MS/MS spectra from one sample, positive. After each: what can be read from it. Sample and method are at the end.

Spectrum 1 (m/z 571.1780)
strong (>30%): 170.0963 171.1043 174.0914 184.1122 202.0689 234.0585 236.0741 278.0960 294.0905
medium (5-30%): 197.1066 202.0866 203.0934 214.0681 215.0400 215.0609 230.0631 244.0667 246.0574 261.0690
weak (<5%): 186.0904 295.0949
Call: No confident match or formula. Retention 25.7 min.

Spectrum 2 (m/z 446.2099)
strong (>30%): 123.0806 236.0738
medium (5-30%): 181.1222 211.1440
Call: No annotation. Retention 25.0 min.

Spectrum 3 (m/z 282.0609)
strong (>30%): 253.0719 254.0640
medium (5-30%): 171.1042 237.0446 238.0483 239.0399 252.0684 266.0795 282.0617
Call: No confident match or formula. Retention 24.9 min.

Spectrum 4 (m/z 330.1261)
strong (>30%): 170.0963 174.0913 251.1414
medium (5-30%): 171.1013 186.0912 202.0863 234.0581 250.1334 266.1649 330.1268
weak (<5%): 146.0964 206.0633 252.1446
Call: Ion C17H20N3O2S+, likely [M+H]+ of C17H19N3O2S; structure open. Class: Naphthalenes. Confidence 0.99. Retention 25.9 min.
Candidates for C17H19N3O2S [M+H]+, with the chance of each: 0.15 Cc1cc(C)n(S(=O)(=O)c2cccc3c(N(C)C)cccc23)n1 (in silico) | 0.85 none of these
Annotated peaks: 146.0964: C10H12N+ | 186.0912: C12H12NO+ | 202.0863: C12H12NO2+ | 206.0633: C11H12NOS+ | 234.0581: C12H12NO2S+ (C5H8N2 lost) | 250.1334: C16H16N3+ (CH4O2S lost) | 266.1649: C17H20N3+ (O2S lost) | 330.1268: C17H20N3O2S+ (precursor)

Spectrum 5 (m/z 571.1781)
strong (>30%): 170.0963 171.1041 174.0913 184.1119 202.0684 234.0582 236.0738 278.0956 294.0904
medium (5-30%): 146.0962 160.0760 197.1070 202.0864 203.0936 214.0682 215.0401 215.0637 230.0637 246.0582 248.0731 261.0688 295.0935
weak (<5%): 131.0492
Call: Unknown. Retention 25.5 min.

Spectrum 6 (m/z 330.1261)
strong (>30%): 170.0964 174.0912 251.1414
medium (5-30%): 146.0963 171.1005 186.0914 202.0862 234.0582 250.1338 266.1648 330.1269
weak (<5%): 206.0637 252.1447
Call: Ion C17H20N3O2S+, likely [M+H]+ of C17H19N3O2S; structure open. Confidence 0.99. Retention 25.9 min.
Candidates for C17H19N3O2S [M+H]+, with the chance of each: 0.15 Cc1cc(C)n(S(=O)(=O)c2cccc3c(N(C)C)cccc23)n1 (in silico) | 0.85 none of these
Annotated peaks: 146.0963: C10H12N+ | 186.0914: C12H12NO+ | 202.0862: C12H12NO2+ | 206.0637: C11H12NOS+ | 234.0582: C12H12NO2S+ (C5H8N2 lost) | 250.1338: C16H16N3+ (CH4O2S lost) | 266.1648: C17H20N3+ (O2S lost) | 330.1269: C17H20N3O2S+ (precursor)

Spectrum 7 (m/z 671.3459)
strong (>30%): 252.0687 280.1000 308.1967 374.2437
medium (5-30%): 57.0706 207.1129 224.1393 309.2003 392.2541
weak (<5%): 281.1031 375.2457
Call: Unassigned. Retention 25.2 min.

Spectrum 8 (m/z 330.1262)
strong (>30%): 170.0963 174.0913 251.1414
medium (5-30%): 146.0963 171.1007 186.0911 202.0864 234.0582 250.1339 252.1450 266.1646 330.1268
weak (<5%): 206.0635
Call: Ion C17H20N3O2S+, likely [M+H]+ of C17H19N3O2S; structure open. Confidence 0.99. Retention 25.9 min.
Candidates for C17H19N3O2S [M+H]+, with the chance of each: 0.15 Cc1cc(C)n(S(=O)(=O)c2cccc3c(N(C)C)cccc23)n1 (in silico) | 0.85 none of these
Annotated peaks: 146.0963: C10H12N+ | 186.0911: C12H12NO+ | 202.0864: C12H12NO2+ | 206.0635: C11H12NOS+ | 234.0582: C12H12NO2S+ (C5H8N2 lost) | 250.1339: C16H16N3+ (CH4O2S lost) | 266.1646: C17H20N3+ (O2S lost) | 330.1268: C17H20N3O2S+ (precursor)

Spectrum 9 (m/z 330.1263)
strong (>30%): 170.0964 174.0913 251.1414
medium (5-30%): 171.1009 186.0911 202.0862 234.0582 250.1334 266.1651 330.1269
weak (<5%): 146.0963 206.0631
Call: Ion C17H20N3O2S+, likely [M+H]+ of C17H19N3O2S; structure open. Confidence 0.99. Retention 25.8 min.
Candidates for C17H19N3O2S [M+H]+, with the chance of each: 0.15 Cc1cc(C)n(S(=O)(=O)c2cccc3c(N(C)C)cccc23)n1 (in silico) | 0.85 none of these
Annotated peaks: 146.0963: C10H12N+ | 186.0911: C12H12NO+ | 202.0862: C12H12NO2+ | 234.0582: C12H12NO2S+ (C5H8N2 lost) | 250.1334: C16H16N3+ (CH4O2S lost) | 266.1651: C17H20N3+ (O2S lost) | 330.1269: C17H20N3O2S+ (precursor)

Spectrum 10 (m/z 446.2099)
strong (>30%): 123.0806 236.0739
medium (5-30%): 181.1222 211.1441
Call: Not annotated. Retention 25.0 min.

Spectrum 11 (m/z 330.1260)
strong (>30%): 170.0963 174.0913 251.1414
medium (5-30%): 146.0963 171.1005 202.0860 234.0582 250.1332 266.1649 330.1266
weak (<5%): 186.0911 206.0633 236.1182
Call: Ion C17H20N3O2S+, likely [M+H]+ of C17H19N3O2S; structure open. Confidence 0.99. Retention 25.9 min.
Candidates for C17H19N3O2S [M+H]+, with the chance of each: 0.15 Cc1cc(C)n(S(=O)(=O)c2cccc3c(N(C)C)cccc23)n1 (in silico) | 0.85 none of these
Annotated peaks: 146.0963: C10H12N+ | 186.0911: C12H12NO+ | 202.0860: C12H12NO2+ | 206.0633: C11H12NOS+ | 234.0582: C12H12NO2S+ (C5H8N2 lost) | 236.1182: C15H14N3+ (C2H6O2S lost) | 250.1332: C16H16N3+ (CH4O2S lost) | 266.1649: C17H20N3+ (O2S lost) | 330.1266: C17H20N3O2S+ (precursor)

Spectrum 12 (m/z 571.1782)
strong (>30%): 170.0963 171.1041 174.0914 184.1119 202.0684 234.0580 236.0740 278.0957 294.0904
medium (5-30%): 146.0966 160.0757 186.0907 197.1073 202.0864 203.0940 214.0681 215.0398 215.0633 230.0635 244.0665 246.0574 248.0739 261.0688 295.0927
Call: No confident match or formula. Retention 25.6 min.

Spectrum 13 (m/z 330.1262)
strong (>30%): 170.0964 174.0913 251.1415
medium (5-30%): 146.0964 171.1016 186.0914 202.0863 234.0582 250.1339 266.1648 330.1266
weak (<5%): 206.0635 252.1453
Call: Ion C17H20N3O2S+, likely [M+H]+ of C17H19N3O2S; structure open. Confidence 0.99. Retention 25.8 min.
Candidates for C17H19N3O2S [M+H]+, with the chance of each: 0.15 Cc1cc(C)n(S(=O)(=O)c2cccc3c(N(C)C)cccc23)n1 (in silico) | 0.85 none of these
Annotated peaks: 146.0964: C10H12N+ | 186.0914: C12H12NO+ | 202.0863: C12H12NO2+ | 206.0635: C11H12NOS+ | 234.0582: C12H12NO2S+ (C5H8N2 lost) | 250.1339: C16H16N3+ (CH4O2S lost) | 266.1648: C17H20N3+ (O2S lost) | 330.1266: C17H20N3O2S+ (precursor)

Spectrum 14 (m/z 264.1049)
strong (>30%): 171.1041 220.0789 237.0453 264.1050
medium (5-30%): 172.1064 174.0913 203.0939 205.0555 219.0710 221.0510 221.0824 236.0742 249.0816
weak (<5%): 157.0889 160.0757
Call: Ion C14H18NO2S+, likely [M+H]+ of C14H17NO2S; structure open. Confidence 0.91. Retention 25.8 min.
Candidates for C14H17NO2S [M+H]+, with the chance of each: 0.15 ethyl (R)-5-(dimethylamino)naphthalene-1-sulfinate, CCOS(=O)c1cccc2c(N(C)C)cccc12 | 0.85 none of these
Annotated peaks: 160.0757: C10H10NO+ | 220.0789: C12H14NOS+ (C2H4O lost) | 236.0742: C12H14NO2S+ (C2H4 lost) | 264.1050: C14H18NO2S+ (precursor)

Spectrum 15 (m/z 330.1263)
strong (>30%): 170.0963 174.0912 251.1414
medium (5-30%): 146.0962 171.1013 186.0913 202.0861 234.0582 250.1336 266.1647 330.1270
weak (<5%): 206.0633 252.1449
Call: Ion C17H20N3O2S+, likely [M+H]+ of C17H19N3O2S; structure open. Confidence 0.99. Retention 25.8 min.
Candidates for C17H19N3O2S [M+H]+, with the chance of each: 0.15 Cc1cc(C)n(S(=O)(=O)c2cccc3c(N(C)C)cccc23)n1 (in silico) | 0.85 none of these
Annotated peaks: 146.0962: C10H12N+ | 186.0913: C12H12NO+ | 202.0861: C12H12NO2+ | 206.0633: C11H12NOS+ | 234.0582: C12H12NO2S+ (C5H8N2 lost) | 250.1336: C16H16N3+ (CH4O2S lost) | 266.1647: C17H20N3+ (O2S lost) | 330.1270: C17H20N3O2S+ (precursor)

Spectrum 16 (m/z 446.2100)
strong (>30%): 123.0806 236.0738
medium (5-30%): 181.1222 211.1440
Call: No confident match or formula. Retention 25.0 min.

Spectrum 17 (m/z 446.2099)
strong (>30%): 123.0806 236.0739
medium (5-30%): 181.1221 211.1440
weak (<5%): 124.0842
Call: Unknown. Retention 25.0 min.

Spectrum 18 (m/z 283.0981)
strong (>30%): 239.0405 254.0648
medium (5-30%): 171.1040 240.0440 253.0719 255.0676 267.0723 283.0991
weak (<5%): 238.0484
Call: No annotation. Retention 25.1 min.

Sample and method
Source given for the study: environmental samples
Method: carbonyl derivatization
Title: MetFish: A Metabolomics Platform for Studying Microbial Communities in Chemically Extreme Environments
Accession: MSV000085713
